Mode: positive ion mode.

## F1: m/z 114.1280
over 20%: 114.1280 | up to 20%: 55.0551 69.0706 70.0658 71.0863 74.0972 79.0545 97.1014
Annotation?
C7H16N+; most likely C7H15N as [M+H]+. No structure assigned. Confidence 0.99. Eluted at 26.6 min.
Assigned peaks: m/z 55.0551 C4H7+; m/z 69.0706 C5H9+; m/z 70.0658 C4H8N+; m/z 71.0863 C5H11+; m/z 74.0972 C4H12N+; m/z 97.1014 C7H13+; m/z 114.1280 C7H16N+ (precursor)
Candidates for C7H15N [M+H]+, with the chance of each: 0.10 Azocane, C1CCCNCCC1; 0.04 2,6-Dimethylpiperidine, CC1CCCC(C)N1; 0.03 hept-6-en-1-amine, C=CCCCCCN; 0.03 N-ethenyl-3-methylbutan-1-amine, C=CNCCC(C)C; 0.80 none of these

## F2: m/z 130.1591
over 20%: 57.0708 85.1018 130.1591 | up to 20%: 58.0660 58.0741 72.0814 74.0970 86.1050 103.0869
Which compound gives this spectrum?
Composition C8H20N+; not identified further. Class: Organonitrogen compounds. Confidence 0.97. Eluted at 26.6 min.
Assigned peaks: m/z 57.0708 C4H9+; m/z 58.0660 C3H8N+; m/z 72.0814 C4H10N+; m/z 85.1018 C6H13+; m/z 130.1591 C8H20N+ (precursor)

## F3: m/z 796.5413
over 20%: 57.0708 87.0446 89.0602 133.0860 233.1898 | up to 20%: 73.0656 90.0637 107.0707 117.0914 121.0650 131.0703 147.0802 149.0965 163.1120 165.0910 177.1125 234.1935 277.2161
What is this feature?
C40H78NO14+; most likely C40H74O14 as [M+NH4]+. No structure assigned. Confidence 0.97. Eluted at 26.6 min.
Assigned peaks: m/z 57.0708 C4H9+; m/z 87.0446 C4H7O2+; m/z 89.0602 C4H9O2+; m/z 121.0650 C8H9O+; m/z 131.0703 C6H11O3+; m/z 133.0860 C6H13O3+; m/z 147.0802 C10H11O+; m/z 149.0965 C10H13O+; m/z 165.0910 C10H13O2+; m/z 177.1125 C8H17O4+; m/z 233.1898 C16H25O+; m/z 277.2161 C18H29O2+
Candidates for C40H74O14 [M+NH4]+, with the chance of each: 0.48 Triton X-100.13, CC(C)(C)CC(C)(C)c1ccc(OCCOCCOCCOCCOCCOCCOCCOCCOCCOCCOCCOCCOCCO)cc1; 0.15 CCCCCCCCc1ccc(OCCOCCOCCOCCOCCOCCOCCOCCOCCOCCOCCOCCOCCO)cc1; 0.37 none of these

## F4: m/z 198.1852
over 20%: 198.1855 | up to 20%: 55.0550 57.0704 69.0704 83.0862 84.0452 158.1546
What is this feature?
C12H24NO+; most likely C12H23NO as [M+H]+. No structure assigned. Confidence 0.95. Eluted at 26.6 min.
Assigned peaks: m/z 55.0550 C4H7+; m/z 57.0704 C4H9+; m/z 69.0704 C5H9+; m/z 83.0862 C6H11+; m/z 84.0452 C4H6NO+; m/z 158.1546 C9H20NO+; m/z 198.1855 C12H24NO+ (precursor)

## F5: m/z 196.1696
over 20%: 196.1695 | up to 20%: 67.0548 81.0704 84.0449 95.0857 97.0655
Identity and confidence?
C12H22NO+; most likely C12H21NO as [M+H]+. No structure assigned. Confidence 0.91. Eluted at 26.6 min.
Assigned peaks: m/z 67.0548 C5H7+; m/z 81.0704 C6H9+; m/z 84.0449 C4H6NO+; m/z 95.0857 C7H11+; m/z 97.0655 C6H9O+; m/z 196.1695 C12H22NO+ (precursor)
Candidates for C12H21NO [M+H]+, with the chance of each: 0.10 Calyxamine B, CC(=O)C=C1CC(C)(C)NC(C)(C)C1; 0.90 none of these

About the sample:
Source given for the study: Water
Material: river water passive sampler extract
Method: in-house method, reversed-phase LC-HRMS
MassIVE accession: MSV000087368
